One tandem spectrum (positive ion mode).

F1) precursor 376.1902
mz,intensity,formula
86.0965,100,C5H12N+
217.0819,81,C8H13N2O5+ loss of C8H17NS
102.0550,55,C4H8NO2+
70.0654,52,C4H8N+
245.0766,49,
312.1917,45,C15H26N3O4+ loss of CH4OS
132.1020,45,C6H14NO2+
182.0450,45,C8H8NO4+ loss of C8H22N2OS
84.0445,45,C4H6NO+
56.0499,43,C3H6N+
Annotation: C16H30N3O5S+; most likely C16H29N3O5S as [M+H]+. No structure assigned. Estimated probability 0.95. Observed at 59 s.

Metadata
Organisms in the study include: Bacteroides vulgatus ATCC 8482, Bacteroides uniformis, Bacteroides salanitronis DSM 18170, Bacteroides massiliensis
MS platform: Q Exactive
Preparation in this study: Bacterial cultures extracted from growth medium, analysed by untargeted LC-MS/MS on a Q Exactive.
Run details: material: bacterial culture; strain: Lactobacillus johnsonii; time: 72 h; treatment: bile acids added
Data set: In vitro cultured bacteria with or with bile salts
Keywords: Bile acids, Mono-culture
Repository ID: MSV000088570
